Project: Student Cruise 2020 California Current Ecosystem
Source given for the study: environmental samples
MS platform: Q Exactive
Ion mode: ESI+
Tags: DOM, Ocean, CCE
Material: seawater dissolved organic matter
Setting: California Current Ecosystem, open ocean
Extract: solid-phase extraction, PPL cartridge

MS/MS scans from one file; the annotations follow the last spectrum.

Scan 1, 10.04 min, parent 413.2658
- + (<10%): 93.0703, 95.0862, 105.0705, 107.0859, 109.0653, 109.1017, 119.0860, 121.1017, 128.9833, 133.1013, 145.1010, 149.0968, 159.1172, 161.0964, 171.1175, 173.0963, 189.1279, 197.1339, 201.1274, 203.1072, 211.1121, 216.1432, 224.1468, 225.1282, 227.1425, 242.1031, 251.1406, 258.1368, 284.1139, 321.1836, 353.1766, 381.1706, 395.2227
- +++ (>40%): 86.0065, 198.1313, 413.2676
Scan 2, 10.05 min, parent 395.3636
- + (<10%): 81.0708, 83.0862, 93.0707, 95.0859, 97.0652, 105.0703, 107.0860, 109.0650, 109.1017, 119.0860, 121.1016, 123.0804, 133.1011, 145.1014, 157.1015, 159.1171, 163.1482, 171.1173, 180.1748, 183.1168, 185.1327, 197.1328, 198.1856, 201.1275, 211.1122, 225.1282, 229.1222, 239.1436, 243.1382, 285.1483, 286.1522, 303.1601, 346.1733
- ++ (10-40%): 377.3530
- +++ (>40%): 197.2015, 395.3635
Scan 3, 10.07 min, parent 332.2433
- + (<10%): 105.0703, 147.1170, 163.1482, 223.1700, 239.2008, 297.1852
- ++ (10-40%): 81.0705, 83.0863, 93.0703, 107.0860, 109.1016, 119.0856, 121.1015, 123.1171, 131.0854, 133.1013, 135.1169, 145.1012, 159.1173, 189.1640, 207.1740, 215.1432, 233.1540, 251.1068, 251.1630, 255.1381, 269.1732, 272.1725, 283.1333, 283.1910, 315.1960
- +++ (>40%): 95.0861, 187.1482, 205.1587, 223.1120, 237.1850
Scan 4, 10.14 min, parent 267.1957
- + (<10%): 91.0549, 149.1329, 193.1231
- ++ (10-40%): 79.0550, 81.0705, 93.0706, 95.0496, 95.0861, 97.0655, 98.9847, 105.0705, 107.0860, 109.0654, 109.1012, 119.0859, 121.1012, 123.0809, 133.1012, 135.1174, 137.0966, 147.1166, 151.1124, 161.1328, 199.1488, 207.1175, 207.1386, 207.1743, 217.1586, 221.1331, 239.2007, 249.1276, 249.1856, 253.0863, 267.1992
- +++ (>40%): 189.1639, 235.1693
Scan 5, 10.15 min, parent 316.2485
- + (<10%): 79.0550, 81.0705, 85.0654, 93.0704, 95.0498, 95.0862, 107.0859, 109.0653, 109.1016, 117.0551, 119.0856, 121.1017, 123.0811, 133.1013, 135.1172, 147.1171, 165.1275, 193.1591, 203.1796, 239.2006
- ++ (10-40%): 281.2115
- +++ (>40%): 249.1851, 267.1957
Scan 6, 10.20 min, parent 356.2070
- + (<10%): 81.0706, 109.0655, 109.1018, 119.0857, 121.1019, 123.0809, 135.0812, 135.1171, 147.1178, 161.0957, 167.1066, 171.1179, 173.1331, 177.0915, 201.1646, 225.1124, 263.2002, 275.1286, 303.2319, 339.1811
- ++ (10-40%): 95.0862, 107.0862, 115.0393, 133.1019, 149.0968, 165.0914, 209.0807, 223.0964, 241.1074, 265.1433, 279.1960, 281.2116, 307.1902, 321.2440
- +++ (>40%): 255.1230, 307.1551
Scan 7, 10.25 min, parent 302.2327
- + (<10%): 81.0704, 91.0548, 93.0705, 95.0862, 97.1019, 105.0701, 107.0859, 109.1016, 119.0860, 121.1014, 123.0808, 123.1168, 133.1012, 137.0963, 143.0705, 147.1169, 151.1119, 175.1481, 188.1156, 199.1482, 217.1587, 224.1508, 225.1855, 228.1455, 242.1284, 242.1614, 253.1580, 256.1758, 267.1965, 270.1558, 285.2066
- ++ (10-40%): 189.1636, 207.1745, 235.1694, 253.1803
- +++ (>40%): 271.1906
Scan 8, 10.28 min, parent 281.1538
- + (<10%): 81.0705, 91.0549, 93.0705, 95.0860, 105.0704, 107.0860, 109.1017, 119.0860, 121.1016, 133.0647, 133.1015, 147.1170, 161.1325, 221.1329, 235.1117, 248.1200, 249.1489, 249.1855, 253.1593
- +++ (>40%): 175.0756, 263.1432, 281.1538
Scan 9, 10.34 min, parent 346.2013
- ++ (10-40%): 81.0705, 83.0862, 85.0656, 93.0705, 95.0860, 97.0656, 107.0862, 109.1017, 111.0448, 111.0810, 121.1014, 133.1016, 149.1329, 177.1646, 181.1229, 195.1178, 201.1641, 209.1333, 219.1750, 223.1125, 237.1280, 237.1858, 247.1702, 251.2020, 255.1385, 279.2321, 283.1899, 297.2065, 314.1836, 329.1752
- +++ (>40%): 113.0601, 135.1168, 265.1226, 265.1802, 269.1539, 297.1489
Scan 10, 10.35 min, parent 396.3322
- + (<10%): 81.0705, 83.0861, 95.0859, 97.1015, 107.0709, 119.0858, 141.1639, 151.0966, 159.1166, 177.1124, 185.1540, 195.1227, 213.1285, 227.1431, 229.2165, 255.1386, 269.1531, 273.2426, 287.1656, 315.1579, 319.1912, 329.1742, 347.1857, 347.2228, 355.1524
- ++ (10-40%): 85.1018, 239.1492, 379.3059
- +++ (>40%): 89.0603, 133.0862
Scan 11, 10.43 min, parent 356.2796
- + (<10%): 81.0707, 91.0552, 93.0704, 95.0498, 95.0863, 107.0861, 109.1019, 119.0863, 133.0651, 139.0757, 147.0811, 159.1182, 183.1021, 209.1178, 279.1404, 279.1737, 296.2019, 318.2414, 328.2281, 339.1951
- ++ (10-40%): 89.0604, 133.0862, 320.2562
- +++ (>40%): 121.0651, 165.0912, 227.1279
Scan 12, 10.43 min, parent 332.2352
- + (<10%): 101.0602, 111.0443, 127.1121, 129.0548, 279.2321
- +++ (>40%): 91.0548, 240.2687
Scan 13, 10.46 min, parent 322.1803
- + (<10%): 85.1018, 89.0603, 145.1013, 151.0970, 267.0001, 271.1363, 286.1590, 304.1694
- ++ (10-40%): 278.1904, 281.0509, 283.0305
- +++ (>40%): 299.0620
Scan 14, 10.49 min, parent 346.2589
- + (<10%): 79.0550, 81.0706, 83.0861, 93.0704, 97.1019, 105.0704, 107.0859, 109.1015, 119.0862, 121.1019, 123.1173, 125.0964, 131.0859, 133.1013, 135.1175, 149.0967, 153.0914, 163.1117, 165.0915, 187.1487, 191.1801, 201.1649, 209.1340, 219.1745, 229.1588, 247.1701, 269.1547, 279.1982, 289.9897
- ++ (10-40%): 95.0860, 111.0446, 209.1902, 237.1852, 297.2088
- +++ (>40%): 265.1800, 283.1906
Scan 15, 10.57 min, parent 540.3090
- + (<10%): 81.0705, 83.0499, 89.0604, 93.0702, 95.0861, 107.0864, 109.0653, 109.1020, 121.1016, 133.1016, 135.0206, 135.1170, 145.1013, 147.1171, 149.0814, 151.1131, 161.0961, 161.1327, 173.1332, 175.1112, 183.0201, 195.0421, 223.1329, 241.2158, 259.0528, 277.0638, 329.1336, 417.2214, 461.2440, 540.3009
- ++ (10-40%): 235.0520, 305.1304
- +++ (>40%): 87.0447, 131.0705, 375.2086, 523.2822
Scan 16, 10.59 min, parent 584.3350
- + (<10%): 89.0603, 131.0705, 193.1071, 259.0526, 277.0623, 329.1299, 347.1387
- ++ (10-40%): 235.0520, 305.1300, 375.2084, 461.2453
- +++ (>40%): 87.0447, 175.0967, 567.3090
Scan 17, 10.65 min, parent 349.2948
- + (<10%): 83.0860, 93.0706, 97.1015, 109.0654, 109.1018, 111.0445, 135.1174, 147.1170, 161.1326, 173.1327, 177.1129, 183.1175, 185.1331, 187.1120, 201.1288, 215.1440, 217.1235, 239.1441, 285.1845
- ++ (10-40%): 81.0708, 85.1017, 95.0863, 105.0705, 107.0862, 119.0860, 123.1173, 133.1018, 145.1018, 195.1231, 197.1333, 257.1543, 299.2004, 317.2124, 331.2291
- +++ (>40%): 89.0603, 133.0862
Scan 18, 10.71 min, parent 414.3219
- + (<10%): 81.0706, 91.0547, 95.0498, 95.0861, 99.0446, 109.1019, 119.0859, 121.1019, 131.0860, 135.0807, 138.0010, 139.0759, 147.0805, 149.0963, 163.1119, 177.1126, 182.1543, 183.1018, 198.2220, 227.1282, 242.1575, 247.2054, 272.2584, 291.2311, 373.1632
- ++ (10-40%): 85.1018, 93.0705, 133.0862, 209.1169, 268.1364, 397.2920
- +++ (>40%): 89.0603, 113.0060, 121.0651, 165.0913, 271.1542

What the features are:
1 (413.2658): No confident match or formula.
2 (395.3636): Tentative composition C24H47N2O2+.
Peak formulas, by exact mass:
- 395.3635 = C24H47N2O2+ precursor
- 377.3530 = C24H45N2O+
- 198.1856 = C12H24NO+
- 197.2015 = C12H25N2+
- 180.1748 = C12H22N+
- 145.1014 = C11H13+
- 121.1016 = C9H13+
- 107.0860 = C8H11+
- 95.0859 = C7H11+
- 93.0707 = C7H9+
- 81.0708 = C6H9+
3 (332.2433): Ion C17H34NO5+, likely [M+NH4]+ of C17H30O5; structure open. Confidence 0.95.
Peak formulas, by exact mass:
- 283.1910 = C16H27O4+
- 239.2008 = C15H27O2+
- 237.1850 = C15H25O2+
- 233.1540 = C15H21O2+
- 223.1700 = C14H23O2+
- 215.1432 = C15H19O+
- 205.1587 = C14H21O+
- 189.1640 = C14H21+
- 187.1482 = C14H19+
- 163.1482 = C12H19+
- 159.1173 = C12H15+
- 147.1170 = C11H15+
- 145.1012 = C11H13+
- 135.1169 = C10H15+
- 133.1013 = C10H13+
- 131.0854 = C10H11+
- 123.1171 = C9H15+
- 121.1015 = C9H13+
- 119.0856 = C9H11+
- 109.1016 = C8H13+
- 107.0860 = C8H11+
- 105.0703 = C8H9+
- 95.0861 = C7H11+
- 93.0703 = C7H9+
- 83.0863 = C6H11+
- 81.0705 = C6H9+
4 (267.1957): Composition C16H27O3+; not identified further. Confidence 1.00.
Peak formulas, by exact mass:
- 267.1992 = C16H27O3+ precursor
- 249.1856 = C16H25O2+
- 239.2007 = C15H27O2+
- 235.1693 = C15H23O2+
- 207.1743 = C14H23O+
- 207.1386 = C13H19O2+
- 199.1488 = C15H19+
- 193.1231 = C12H17O2+
- 189.1639 = C14H21+
- 161.1328 = C12H17+
- 151.1124 = C10H15O+
- 149.1329 = C11H17+
- 147.1166 = C11H15+
- 137.0966 = C9H13O+
- 135.1174 = C10H15+
- 133.1012 = C10H13+
- 123.0809 = C8H11O+
- 121.1012 = C9H13+
- 119.0859 = C9H11+
- 109.1012 = C8H13+
- 109.0654 = C7H9O+
- 107.0860 = C8H11+
- 105.0705 = C8H9+
- 97.0655 = C6H9O+
- 95.0861 = C7H11+
- 95.0496 = C6H7O+
- 93.0706 = C7H9+
- 91.0549 = C7H7+
- 81.0705 = C6H9+
- 79.0550 = C6H7+
5 (316.2485): Ion C17H34NO4+, likely [M+NH4]+ of C17H30O4; structure open.
Peak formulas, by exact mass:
- 281.2115 = C17H29O3+
- 267.1957 = C16H27O3+
- 249.1851 = C16H25O2+
- 239.2006 = C15H27O2+
- 121.1017 = C9H13+
- 109.0653 = C7H9O+
- 95.0862 = C7H11+
- 93.0704 = C7H9+
- 81.0705 = C6H9+
6 (356.2070): Ion C18H30NO6+, likely [M+NH4]+ of C18H26O6; structure open.
Peak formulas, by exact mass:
- 339.1811 = C18H27O6+
- 307.1551 = C17H23O5+
- 281.2116 = C17H29O3+
- 279.1960 = C17H27O3+
- 275.1286 = C16H19O4+
- 255.1230 = C13H19O5+
- 241.1074 = C12H17O5+
- 225.1124 = C12H17O4+
- 223.0964 = C12H15O4+
- 201.1646 = C15H21+
- 177.0915 = C11H13O2+
- 173.1331 = C13H17+
- 171.1179 = C13H15+
- 167.1066 = C10H15O2+
- 165.0914 = C10H13O2+
- 149.0968 = C10H13O+
- 147.1178 = C11H15+
- 135.1171 = C10H15+
- 135.0812 = C9H11O+
- 133.1019 = C10H13+
- 123.0809 = C8H11O+
- 121.1019 = C9H13+
- 119.0857 = C9H11+
- 115.0393 = C5H7O3+
- 109.1018 = C8H13+
- 109.0655 = C7H9O+
- 107.0862 = C8H11+
- 95.0862 = C7H11+
- 81.0706 = C6H9+
7 (302.2327): Ion C16H32NO4+, likely [M+NH4]+ of C16H28O4; structure open.
Peak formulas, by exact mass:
- 285.2066 = C16H29O4+
- 271.1906 = C15H27O4+
- 267.1965 = C16H27O3+
- 253.1803 = C15H25O3+
- 235.1694 = C15H23O2+
- 225.1855 = C14H25O2+
- 217.1587 = C15H21O+
- 207.1745 = C14H23O+
- 199.1482 = C15H19+
- 189.1636 = C14H21+
- 151.1119 = C10H15O+
- 147.1169 = C11H15+
- 143.0705 = C7H11O3+
- 137.0963 = C9H13O+
- 133.1012 = C10H13+
- 123.1168 = C9H15+
- 123.0808 = C8H11O+
- 121.1014 = C9H13+
- 119.0860 = C9H11+
- 109.1016 = C8H13+
- 107.0859 = C8H11+
- 105.0701 = C8H9+
- 95.0862 = C7H11+
- 93.0705 = C7H9+
- 81.0704 = C6H9+
8 (281.1538): Ion C19H21O2+, likely [M+H]+ of C19H20O2; structure open. Confidence 0.82.
Peak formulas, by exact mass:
- 281.1538 = C19H21O2+ precursor
- 263.1432 = C19H19O+
- 235.1117 = C17H15O+
- 175.0756 = C11H11O2+
- 119.0860 = C9H11+
9 (346.2013): Composition C20H28NO4+; not identified further.
Peak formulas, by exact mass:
- 329.1752 = C20H25O4+
- 297.1489 = C19H21O3+
- 269.1539 = C18H21O2+
- 265.1802 = C16H25O3+
- 265.1226 = C18H17O2+
- 255.1385 = C17H19O2+
- 247.1702 = C16H23O2+
- 237.1858 = C15H25O2+
- 237.1280 = C17H17O+
- 219.1750 = C15H23O+
- 209.1333 = C16H17+
- 201.1641 = C15H21+
- 195.1178 = C15H15+
- 181.1229 = C11H17O2+
- 177.1646 = C13H21+
- 149.1329 = C11H17+
- 135.1168 = C10H15+
- 133.1016 = C10H13+
- 121.1014 = C9H13+
- 113.0601 = C6H9O2+
- 111.0810 = C7H11O+
- 111.0448 = C6H7O2+
- 109.1017 = C8H13+
- 107.0862 = C8H11+
- 97.0656 = C6H9O+
- 95.0860 = C7H11+
- 93.0705 = C7H9+
- 85.0656 = C5H9O+
- 83.0862 = C6H11+
- 81.0705 = C6H9+
10 (396.3322): Ion C20H46NO6+, likely [M+NH4]+ of C20H42O6; structure open. Likely class: Organooxygen compounds.
Structure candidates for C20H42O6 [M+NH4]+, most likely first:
- 2-[2-[2-[2-(2-decoxyethoxy)ethoxy]ethoxy]ethoxy]ethanol, CCCCCCCCCCOCCOCCOCCOCCOCCO (0.52)
- CCCCC(C)CCCCOCCOCCOCCOCCOCCO (0.06)
- CCCCCCC(C)CCOCCOCCOCCOCCOCCO (0.05)
- CC(C)CCCCCCCOCCOCCOCCOCCOCCO (0.04)
- CCCCCC(C)CCCOCCOCCOCCOCCOCCO (0.04)
- other (0.29)
Peak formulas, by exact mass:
- 379.3059 = C20H43O6+
- 239.1492 = C10H23O6+
- 195.1227 = C8H19O5+
- 177.1124 = C8H17O4+
- 151.0966 = C6H15O4+
- 133.0862 = C6H13O3+
- 89.0603 = C4H9O2+
- 85.1018 = C6H13+
11 (356.2796): Ion C20H38NO4+, likely [M+NH4]+ of C20H34O4; structure open. Likely class: Benzene and substituted derivatives. Confidence 0.95.
Structure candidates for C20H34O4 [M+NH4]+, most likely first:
- CC(C)(C)CC(C)(C)c1ccc(OCCOCCOCCO)cc1 (0.49)
- other (0.51)
Peak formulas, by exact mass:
- 227.1279 = C12H19O4+
- 165.0912 = C10H13O2+
- 139.0757 = C8H11O2+
- 121.0651 = C8H9O+
- 93.0704 = C7H9+
12 (332.2352): Not annotated.
13 (322.1803): No annotation.
14 (346.2589): Ion C18H36NO5+, likely [M+NH4]+ of C18H32O5; structure open. Confidence 0.98.
Peak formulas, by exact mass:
- 283.1906 = C16H27O4+
- 265.1800 = C16H25O3+
- 247.1701 = C16H23O2+
- 237.1852 = C15H25O2+
- 219.1745 = C15H23O+
- 209.1902 = C14H25O+
- 201.1649 = C15H21+
- 187.1487 = C14H19+
- 135.1175 = C10H15+
- 121.1019 = C9H13+
- 111.0446 = C6H7O2+
- 109.1015 = C8H13+
- 107.0859 = C8H11+
- 95.0860 = C7H11+
- 93.0704 = C7H9+
- 81.0706 = C6H9+
15 (540.3090): Formula only (level 4): C25H47N3O6S, [M+Na]+.
Peak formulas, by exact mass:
- 523.2822 = C25H44N2NaO6S+
- 375.2086 = C19H32N2NaO2S+
- 305.1304 = C14H22N2NaO2S+
- 131.0705 = C6H11O3+
- 121.1016 = C9H13+
- 109.1020 = C8H13+
- 87.0447 = C4H7O2+
16 (584.3350): Formula C27H51N3O7S ([M+Na]+), rings plus double bonds: 4. No structure assigned.
Peak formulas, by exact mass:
- 567.3090 = C27H48N2NaO7S+
- 461.2453 = C22H39NO7S+•
- 375.2084 = C19H32N2NaO2S+
- 193.1071 = C8H17O5+
- 175.0967 = C8H15O4+
- 131.0705 = C6H11O3+
- 87.0447 = C4H7O2+
17 (349.2948): Ion C19H41O5+, likely [M+H]+ of C19H40O5; structure open. Likely class: Organooxygen compounds. Confidence 0.93.
Structure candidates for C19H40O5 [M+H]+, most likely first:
- 2-[2-[2-(2-undecoxyethoxy)ethoxy]ethoxy]ethanol, CCCCCCCCCCCOCCOCCOCCOCCO (0.54)
- 2-[2-[2-[2-(3-methyldecoxy)ethoxy]ethoxy]ethoxy]ethanol, CCCCCCCC(C)CCOCCOCCOCCOCCO (0.05)
- other (0.41)
Peak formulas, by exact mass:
- 195.1231 = C8H19O5+
- 173.1327 = C13H17+
- 161.1326 = C12H17+
- 147.1170 = C11H15+
- 145.1018 = C11H13+
- 135.1174 = C10H15+
- 133.1018 = C10H13+
- 123.1173 = C9H15+
- 119.0860 = C9H11+
- 111.0445 = C6H7O2+
- 109.1018 = C8H13+
- 109.0654 = C7H9O+
- 107.0862 = C8H11+
- 105.0705 = C8H9+
- 97.1015 = C7H13+
- 95.0863 = C7H11+
- 93.0706 = C7H9+
- 85.1017 = C6H13+
- 83.0860 = C6H11+
- 81.0708 = C6H9+
18 (414.3219): Ion C23H44NO5+, likely [M+NH4]+ of C23H40O5; structure open. Confidence 0.99.
Peak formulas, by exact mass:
- 271.1542 = C14H23O5+
- 198.2220 = C13H28N+
- 183.1018 = C10H15O3+
- 182.1543 = C11H20NO+
- 165.0913 = C10H13O2+
- 147.0805 = C10H11O+
- 121.0651 = C8H9O+
- 93.0705 = C7H9+
- 91.0547 = C7H7+
- 85.1018 = C6H13+
